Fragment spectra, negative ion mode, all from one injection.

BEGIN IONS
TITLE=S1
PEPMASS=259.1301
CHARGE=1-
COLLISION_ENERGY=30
125.0452 6 C3H9O5- loss of C8H10N2
128.0340 100 C5H6NO3- loss of C6H13NO2
130.0861 64 C6H12NO2- loss of C5H7NO3
197.1290 14 C10H17N2O2- loss of CH2O3
217.1187 7 C9H17N2O4- loss of C2H2O
223.1082 12 C11H15N2O3- loss of 2 H2O
241.1191 13
259.1284 13 C11H19N2O5- (precursor)
END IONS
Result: Ion formula C11H19N2O5-; adduct and structure open. Class: Carboxylic acids and derivatives. Confidence 1.00. It comes off at 2.1 min.

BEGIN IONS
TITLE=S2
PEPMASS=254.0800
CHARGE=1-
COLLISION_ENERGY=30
61.9865 8
63.9579 7
74.0230 16 C2H4NO2- loss of C7H13ClO3
88.0389 100 C3H6NO2- loss of C6H11ClO3
135.0296 15 C4H7O5- loss of C5H10ClN
146.0809 21 C6H12NO3- loss of C3H5ClO2
158.0461 10
179.1031 9
180.0668 12
218.1029 95 C9H16NO5- loss of HCl
END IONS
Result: [M+Cl]- of C9H17NO5: pantothenic acid, CC(C)(CO)C(O)C(=O)NCCC(=O)O, or an isomer much like it. Class: Organooxygen compounds. Confidence 0.91. It comes off at 2.1 min.
Chance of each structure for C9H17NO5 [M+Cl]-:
- 0.47 pantothenic acid, CC(C)(CO)C(O)C(=O)NCCC(=O)O
- 0.53 something else

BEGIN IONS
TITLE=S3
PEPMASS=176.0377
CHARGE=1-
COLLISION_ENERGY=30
71.0122 4 C3H3O2- loss of C3H7NOS
74.0232 9 C2H4NO2- loss of C4H6OS
84.0439 15 C4H6NO- loss of C2H4O2S
87.0073 5 C3H3O3- loss of C3H7NS
98.0232 5 C4H4NO2- loss of C2H6OS
128.0340 100 C5H6NO3- loss of CH4S
146.9599 8
176.0367 8 C6H10NO3S- (precursor)
END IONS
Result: Likely formula C6H11NO3S ([M-H]-, ion C6H10NO3S-). Class: Carboxylic acids and derivatives. Confidence 1.00. It comes off at 2.1 min.
Chance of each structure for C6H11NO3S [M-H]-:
- 0.19 2-(3-methylsulfanylpropanoylamino)acetic acid, CSCCC(=O)NCC(=O)O (in silico)
- 0.09 N-formyl-l-methionine, CSCCC(NC=O)C(=O)O
- 0.72 something else

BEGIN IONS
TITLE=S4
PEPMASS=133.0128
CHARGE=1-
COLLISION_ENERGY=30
71.0123 51 C3H3O2- loss of CH2O3
72.9913 15 C2HO3- loss of C2H4O2
89.0226 9 C3H5O3- loss of CO2
107.0346 10
115.0022 100 C4H3O4- loss of H2O
115.9193 26
133.0130 48 C4H5O5- (precursor)
END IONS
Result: Ion formula C4H5O5-; adduct and structure open. Confidence 0.92. It comes off at 2.3 min.

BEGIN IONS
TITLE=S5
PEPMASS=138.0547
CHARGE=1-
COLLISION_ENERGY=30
93.0330 100 C6H5O- loss of CH3NO
94.0281 31 C5H4NO- loss of C2H4O
94.0361 11
95.0235 11
123.0312 37
138.0548 46 C7H8NO2- (precursor)
END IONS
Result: Likely formula C7H9NO2 ([M-H]-, ion C7H8NO2-). Confidence 0.95. It comes off at 2.7 min.

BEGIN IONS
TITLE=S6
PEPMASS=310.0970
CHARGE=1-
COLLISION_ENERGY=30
101.0229 14 C4H5O3-
148.0426 100 C5H10NO2S- loss of C6H10O5
149.0454 4
264.0191 8
END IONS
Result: Likely formula C11H21NO7S ([M-H]-, ion C11H20NO7S-). Confidence 0.97. It comes off at 3.0 min.

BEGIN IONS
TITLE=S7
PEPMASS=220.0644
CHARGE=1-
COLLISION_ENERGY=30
51.9503 4
88.0387 8 C3H6NO2- loss of C5H8O2S
148.0426 100 C5H10NO2S- loss of C3H4O2
148.9536 7
151.0253 8
154.9455 5
172.9567 8
END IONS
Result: Ion formula C8H14NO4S-; adduct and structure open. Confidence 0.93. It comes off at 3.0 min.

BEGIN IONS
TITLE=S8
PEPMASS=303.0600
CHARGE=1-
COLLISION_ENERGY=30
125.0342 12
151.0249 100 C5H3N4O2- loss of C5H4N4O2
152.0285 4
END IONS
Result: Ion formula C10H7N8O4-; adduct and structure open. Confidence 0.94. It comes off at 3.1 min.

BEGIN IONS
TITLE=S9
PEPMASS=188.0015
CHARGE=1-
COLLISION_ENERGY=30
59.0119 6
74.0230 10 C2H4NO2- loss of C4H2O2S
79.9559 77
99.9241 11
103.0385 8
108.0439 83 C6H6NO- loss of SO3
116.0340 13 C4H6NO3- loss of C2OS
125.0956 73
129.9721 5
188.0018 100 C6H6NO4S- (precursor)
END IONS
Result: Likely formula C6H7NO4S ([M-H]-, ion C6H6NO4S-). Confidence 0.99. It comes off at 5.1 min.
Chance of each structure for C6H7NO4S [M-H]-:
- 0.04 2-Aminophenyl sulfate, Nc1ccccc1OS(=O)(=O)O
- 0.04 2-aminophenol-4-sulfonic acid, Nc1cc(S(=O)(=O)O)ccc1O
- 0.03 4-aminophenyl hydrogen sulfate, Nc1ccc(OS(=O)(=O)O)cc1
- 0.89 something else

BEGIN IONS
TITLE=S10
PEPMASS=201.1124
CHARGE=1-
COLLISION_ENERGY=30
53.9878 3
59.0122 5 C2H3O2- loss of C8H14O2
66.9849 3
74.0232 4
79.9557 5
99.9241 14
108.9854 3
110.0595 7
115.0193 4
116.0495 7
116.9279 4
139.1116 58 C9H15O- loss of CH2O3
158.0633 6
159.8937 3
201.1121 100 C10H17O4- (precursor)
END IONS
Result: Likely formula C10H18O4 ([M-H]-, ion C10H17O4-). Class: Fatty Acyls. Confidence 0.93. It comes off at 5.5 min.

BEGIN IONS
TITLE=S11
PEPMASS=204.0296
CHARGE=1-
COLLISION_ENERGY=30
160.0393 100 C9H6NO2- loss of CO2
161.0428 4
204.0288 16 C10H6NO4- (precursor)
END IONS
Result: Likely formula C10H7NO4 ([M-H]-, ion C10H6NO4-). Class: Quinolines and derivatives. Confidence 0.99. It comes off at 5.5 min.
Chance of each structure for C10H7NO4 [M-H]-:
- 0.30 xanthurenic acid, O=C(O)c1cc(O)c2cccc(O)c2n1
- 0.04 O=C(O)c1cc(=O)[nH]c2c(O)cccc12
- 0.66 something else

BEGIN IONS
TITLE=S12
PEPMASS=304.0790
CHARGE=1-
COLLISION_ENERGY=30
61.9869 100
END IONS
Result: Ion formula C13H15NNaO6-; adduct and structure open. Class: Carboxylic acids and derivatives. Another ion of the same compound would help confirm this. Confidence 0.91. It comes off at 5.7 min.

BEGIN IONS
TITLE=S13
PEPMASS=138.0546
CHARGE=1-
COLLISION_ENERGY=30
93.0330 100 C6H5O- loss of CH3NO
94.0283 26 C5H4NO- loss of C2H4O
94.0361 11
95.0232 9
108.0437 12 C6H6NO- loss of CH2O
110.0232 4 C5H4NO2- loss of C2H4
111.0068 4
138.0548 65 C7H8NO2- (precursor)
END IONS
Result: Likely formula C7H9NO2 ([M-H]-, ion C7H8NO2-). Confidence 0.85. It comes off at 5.8 min.
Chance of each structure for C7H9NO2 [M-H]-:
- 0.10 3,4-Dihydroxybenzylamine, NCc1ccc(O)c(O)c1
- 0.90 something else

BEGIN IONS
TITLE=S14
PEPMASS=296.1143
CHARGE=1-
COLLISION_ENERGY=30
101.0230 16 C4H5O3- loss of C10H13NO3
147.0434 8 C9H7O2- loss of C5H11NO4
164.0705 100 C9H10NO2- loss of C5H8O4
END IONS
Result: Likely formula C14H19NO6 ([M-H]-, ion C14H18NO6-). Class: Carboxylic acids and derivatives. Confidence 0.98. It comes off at 5.8 min.
Chance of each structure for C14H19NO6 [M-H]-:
- 0.25 O=C(O)C(Cc1ccccc1)NC1OC(CO)C(O)C1O
- 0.15 O=C(O)C(Cc1ccccc1)NCC(=O)C(O)C(O)CO
- 0.09 O=C(O)C(Cc1ccccc1)NCC1(O)OCC(O)C1O
- 0.04 O=C(O)C(Cc1ccccc1)NC1OCC(O)C(O)C1O (in silico)
- 0.47 something else

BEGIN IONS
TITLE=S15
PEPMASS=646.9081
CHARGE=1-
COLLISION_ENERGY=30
59.0121 4 C2H3O2-
85.0278 16 C4H5O2-
95.0123 5 C5H3O2-
99.0073 8 C4H3O3-
103.0021 9 C3H3O4-
110.9395 18 C2HCl2O-
113.0229 100 C5H5O3-
175.0238 42 C6H7O6-
286.9735 34
322.9501 25
END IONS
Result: Ion formula C16H21Cl6O14-; adduct and structure open. Class: Organooxygen compounds. Another ion of the same compound would help confirm this. Confidence 0.94. It comes off at 5.9 min.

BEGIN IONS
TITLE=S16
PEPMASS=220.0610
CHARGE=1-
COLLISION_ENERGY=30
74.0229 5 C2H4NO2- loss of C9H6O2
100.0025 55 C3H2NO3- loss of C8H8O
119.0489 100 C8H7O- loss of C3H3NO3
120.0520 4
146.0601 8 C9H8NO- loss of C2H2O3
148.0753 6 C9H10NO- loss of C2O3
176.0708 54 C10H10NO2- loss of CO2
220.0617 6 C11H10NO4- (precursor)
END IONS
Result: Ion formula C11H10NO4-; adduct and structure open. Class: Carboxylic acids and derivatives. Confidence 1.00. It comes off at 5.9 min.

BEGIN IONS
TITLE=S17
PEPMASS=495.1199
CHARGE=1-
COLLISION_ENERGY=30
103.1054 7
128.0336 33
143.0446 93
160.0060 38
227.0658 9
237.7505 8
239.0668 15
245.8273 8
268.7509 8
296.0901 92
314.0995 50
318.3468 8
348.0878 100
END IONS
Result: Unassigned. It comes off at 6.0 min.

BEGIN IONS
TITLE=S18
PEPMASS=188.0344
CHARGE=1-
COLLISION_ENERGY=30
125.0960 8
144.0443 100 C9H6NO- loss of CO2
145.0479 7
188.0349 10 C10H6NO3- (precursor)
END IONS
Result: Likely formula C10H7NO3 ([M-H]-, ion C10H6NO3-). Confidence 0.99. It comes off at 6.0 min.
Chance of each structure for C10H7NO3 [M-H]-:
- 0.36 Kynurenic acid, O=C(O)c1cc(=O)c2ccccc2[nH]1
- 0.04 4-oxo-1H-quinoline-3-carboxylic acid, O=C(O)c1cnc2ccccc2c1O
- 0.60 something else

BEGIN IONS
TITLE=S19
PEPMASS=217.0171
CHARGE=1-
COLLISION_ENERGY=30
74.0227 6
79.9560 14
80.9634 7 HO3S- loss of C8H8O2
88.0384 10
137.0595 74 C8H9O2- loss of SO3
174.0587 7
217.0172 100 C8H9O5S- (precursor)
END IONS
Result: Likely formula C8H10O5S ([M-H]-, ion C8H9O5S-). Class: Organic sulfuric acids and derivatives. Confidence 0.98. It comes off at 6.1 min.
Chance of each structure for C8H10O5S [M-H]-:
- 0.12 2-methoxy-4-methylphenol sulfate, COc1cc(C)ccc1OS(=O)(=O)O
- 0.10 (5-ethyl-2-hydroxyphenyl)oxidanesulfonic acid, CCc1ccc(O)c(OS(=O)(=O)O)c1
- 0.04 Tyrosol 4-sulfate, O=S(=O)(O)Oc1ccc(CCO)cc1
- 0.03 (4-ethyl-2-hydroxyphenyl) hydrogen sulfate, CCc1ccc(OS(=O)(=O)O)c(O)c1 (in silico)
- 0.71 something else

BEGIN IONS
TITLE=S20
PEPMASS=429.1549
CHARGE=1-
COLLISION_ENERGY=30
116.0494 6 C8H6N-
159.0914 5 C10H11N2-
203.0820 100
204.0851 5
225.0642 43 C13H9N2O2-
END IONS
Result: Ion formula C22H22N4NaO4-; adduct and structure open. Another ion of the same compound would help confirm this. Confidence 0.92. It comes off at 6.3 min.

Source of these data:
Organism: Mus musculus
Instrument: Thermo Q Exactive Orbitrap
Material: kidney
Strain: C57BL/6
Treatment: unilateral ischemia-reperfusion (UIR)
Method: negative mode
Time: day 21 after surgery
This injection: fg-4592(10 mg/kg): 10
Study: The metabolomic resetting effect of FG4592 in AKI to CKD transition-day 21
